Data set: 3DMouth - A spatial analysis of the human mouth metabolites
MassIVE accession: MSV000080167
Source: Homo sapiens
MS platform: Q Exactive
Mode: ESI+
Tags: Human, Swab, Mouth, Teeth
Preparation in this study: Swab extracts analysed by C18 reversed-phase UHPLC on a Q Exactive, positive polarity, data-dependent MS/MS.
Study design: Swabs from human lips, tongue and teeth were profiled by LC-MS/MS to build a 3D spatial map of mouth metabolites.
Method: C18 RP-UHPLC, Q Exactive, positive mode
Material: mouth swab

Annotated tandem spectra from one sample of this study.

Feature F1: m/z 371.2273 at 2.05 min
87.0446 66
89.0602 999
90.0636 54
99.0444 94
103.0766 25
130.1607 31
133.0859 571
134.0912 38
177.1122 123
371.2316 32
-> Best structure, with high confidence: Octaethylene glycol, OCCOCCOCCOCCOCCOCCOCCOCCO (C16H34O9, [M+H]+). Likely class: Organooxygen compounds.
Ranked candidates for C16H34O9 [M+H]+: Octaethylene glycol, OCCOCCOCCOCCOCCOCCOCCOCCO: 0.91; other: 0.09
Peak assignments: 87.0446 C4H7O2+; 89.0602 C4H9O2+; 99.0444 C5H7O2+; 177.1122 C8H17O4+; 371.2316 C16H35O9+ (precursor)

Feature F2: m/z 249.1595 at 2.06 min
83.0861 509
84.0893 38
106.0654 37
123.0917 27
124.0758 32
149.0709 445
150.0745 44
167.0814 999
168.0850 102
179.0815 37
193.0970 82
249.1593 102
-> Ion C14H21N2O2+, likely [M+H]+ of C14H20N2O2; structure open. Likely class: Benzene and substituted derivatives.
Peak assignments: 83.0861 C6H11+; 149.0709 C8H9N2O+; 167.0814 C8H11N2O2+ (C6H10 lost); 193.0970 C10H13N2O2+ (C4H8 lost); 249.1593 C14H21N2O2+ (precursor)

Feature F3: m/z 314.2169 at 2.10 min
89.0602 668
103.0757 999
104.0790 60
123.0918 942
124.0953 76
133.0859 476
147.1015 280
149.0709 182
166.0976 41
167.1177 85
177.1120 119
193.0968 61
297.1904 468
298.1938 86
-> Ion C13H32NO7+, likely [M+NH4]+ of C13H28O7; structure open. Likely class: Organooxygen compounds.
Ranked candidates for C13H28O7 [M+NH4]+: hexaethylene glycol monomethyl ether, COCCOCCOCCOCCOCCOCCO: 0.50; other: 0.50
Peak assignments: 89.0602 C4H9O2+; 103.0757 C5H11O2+; 147.1015 C7H15O3+; 297.1904 C13H29O7+ (NH3 lost)

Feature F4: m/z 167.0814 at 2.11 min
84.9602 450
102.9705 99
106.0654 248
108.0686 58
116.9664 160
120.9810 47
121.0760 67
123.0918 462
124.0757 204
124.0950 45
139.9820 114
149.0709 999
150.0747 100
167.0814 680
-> Ion C8H11N2O2+, likely [M+H]+ of C8H10N2O2; structure open.
Peak assignments: 106.0654 C7H8N+ (CH3NO2 lost); 121.0760 C7H9N2+ (CH2O2 lost); 123.0918 C7H11N2+ (CO2 lost); 124.0757 C7H10NO+ (HNCO lost); 149.0709 C8H9N2O+ (H2O lost); 167.0814 C8H11N2O2+ (precursor)

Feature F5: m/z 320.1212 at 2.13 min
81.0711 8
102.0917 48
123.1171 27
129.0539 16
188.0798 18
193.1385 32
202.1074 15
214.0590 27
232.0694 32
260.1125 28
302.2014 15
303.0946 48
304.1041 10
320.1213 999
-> Ion C13H19N3NaO5+, likely [M+Na]+ of C13H19N3O5; structure open. Likely class: Benzene and substituted derivatives.
Peak assignments: 81.0711 C6H9+; 102.0917 C5H12NO+; 123.1171 C9H15+; 188.0798 C8H11N3NaO+; 214.0590 C9H9N3NaO2+; 232.0694 C9H11N3NaO3+ (C4H8O2 lost); 303.0946 C13H16N2NaO5+ (NH3 lost); 320.1213 C13H19N3NaO5+ (precursor)

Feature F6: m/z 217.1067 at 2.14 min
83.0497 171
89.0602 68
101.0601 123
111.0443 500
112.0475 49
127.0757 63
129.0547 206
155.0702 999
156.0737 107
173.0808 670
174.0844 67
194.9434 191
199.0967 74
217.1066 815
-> Composition C10H17O5+; not identified further.
Peak assignments: 83.0497 C5H7O+; 89.0602 C4H9O2+; 101.0601 C5H9O2+; 111.0443 C6H7O2+; 127.0757 C7H11O2+ (C3H6O3 lost); 129.0547 C6H9O3+ (C4H8O2 lost); 173.0808 C8H13O4+ (C2H4O lost); 199.0967 C10H15O4+ (H2O lost); 217.1066 C10H17O5+ (precursor)

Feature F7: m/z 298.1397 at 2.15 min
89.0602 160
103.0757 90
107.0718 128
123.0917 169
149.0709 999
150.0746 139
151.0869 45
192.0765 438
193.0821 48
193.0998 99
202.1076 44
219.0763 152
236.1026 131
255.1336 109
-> Ion C13H20N3O5+, likely [M+H]+ of C13H19N3O5; structure open.
Peak assignments: 89.0602 C4H9O2+; 103.0757 C5H11O2+; 107.0718 C4H11O3+; 123.0917 C7H11N2+; 149.0709 C8H9N2O+; 151.0869 C8H11N2O+; 192.0765 C9H10N3O2+; 202.1076 C9H16NO4+ (C4H4N2O lost); 219.0763 C11H11N2O3+ (C2H9NO2 lost); 236.1026 C11H14N3O3+ (C2H6O2 lost); 255.1336 C12H19N2O4+ (HNCO lost)

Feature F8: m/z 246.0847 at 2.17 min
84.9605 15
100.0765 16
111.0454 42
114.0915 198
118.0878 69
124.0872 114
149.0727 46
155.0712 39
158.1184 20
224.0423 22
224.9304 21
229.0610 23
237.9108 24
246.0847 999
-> Composition C10H13N3NaO3+; not identified further. Another ion of the same compound would help confirm this.
Peak assignments: 100.0765 C5H10NO+; 111.0454 C6H7O2+; 114.0915 C6H12NO+; 124.0872 C6H10N3+; 149.0727 C8H9N2O+ (C2H4NNaO2 lost); 229.0610 C10H10N2NaO3+ (NH3 lost); 246.0847 C10H13N3NaO3+ (precursor)

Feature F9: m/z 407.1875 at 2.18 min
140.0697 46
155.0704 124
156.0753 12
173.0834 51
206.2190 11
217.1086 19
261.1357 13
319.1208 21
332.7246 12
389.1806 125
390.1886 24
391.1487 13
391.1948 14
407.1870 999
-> Best formula C20H24F2N4O3 as [M+H]+; not identified further.
Peak assignments: 319.1208 C15H16FN4O3+ (C5H9F lost); 389.1806 C20H23F2N4O2+ (H2O lost); 407.1870 C20H25F2N4O3+ (precursor)

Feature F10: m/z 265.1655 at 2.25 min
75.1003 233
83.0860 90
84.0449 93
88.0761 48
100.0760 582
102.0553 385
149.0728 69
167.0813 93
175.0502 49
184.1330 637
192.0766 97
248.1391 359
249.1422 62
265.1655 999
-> Composition C13H21N4O2+; not identified further. Likely class: Benzene and substituted derivatives.
Peak assignments: 83.0860 C6H11+; 84.0449 C4H6NO+; 88.0761 C4H10NO+; 100.0760 C5H10NO+; 102.0553 C4H8NO2+; 149.0728 C8H9N2O+; 167.0813 C8H11N2O2+ (C5H10N2 lost); 184.1330 C10H18NO2+ (C3H3N3 lost); 192.0766 C9H10N3O2+ (C4H11N lost); 248.1391 C13H18N3O2+ (NH3 lost); 265.1655 C13H21N4O2+ (precursor)

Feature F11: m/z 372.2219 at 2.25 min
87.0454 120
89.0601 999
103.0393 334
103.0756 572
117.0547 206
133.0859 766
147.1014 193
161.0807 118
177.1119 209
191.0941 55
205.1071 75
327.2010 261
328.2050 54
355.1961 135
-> Ion C15H34NO9+, likely [M+NH4]+ of C15H30O9; structure open. Likely class: Carboxylic acids and derivatives.
Ranked candidates for C15H30O9 [M+NH4]+: O=C(O)CCOCCOCCOCCOCCOCCOCCO: 0.43; COC(=O)COCCOCCOCCOCCOCCOCCO: 0.09; other: 0.48
Peak assignments: 87.0454 C4H7O2+; 89.0601 C4H9O2+; 103.0393 C4H7O3+; 103.0756 C5H11O2+; 117.0547 C5H9O3+; 147.1014 C7H15O3+; 161.0807 C7H13O4+; 177.1119 C8H17O4+; 327.2010 C14H31O8+ (CH3NO lost); 355.1961 C15H31O9+ (NH3 lost)

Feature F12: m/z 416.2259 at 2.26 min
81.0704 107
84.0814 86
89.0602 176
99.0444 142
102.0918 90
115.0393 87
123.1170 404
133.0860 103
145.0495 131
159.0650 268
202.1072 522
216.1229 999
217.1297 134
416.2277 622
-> Ion C20H34NO8+, likely [M+H]+ of C20H33NO8; structure open.
Peak assignments: 81.0704 C6H9+; 84.0814 C5H10N+; 89.0602 C4H9O2+; 99.0444 C5H7O2+; 102.0918 C5H12NO+; 115.0393 C5H7O3+; 123.1170 C9H15+; 145.0495 C6H9O4+; 159.0650 C7H11O4+; 202.1072 C9H16NO4+; 216.1229 C10H18NO4+; 416.2277 C20H34NO8+ (precursor)
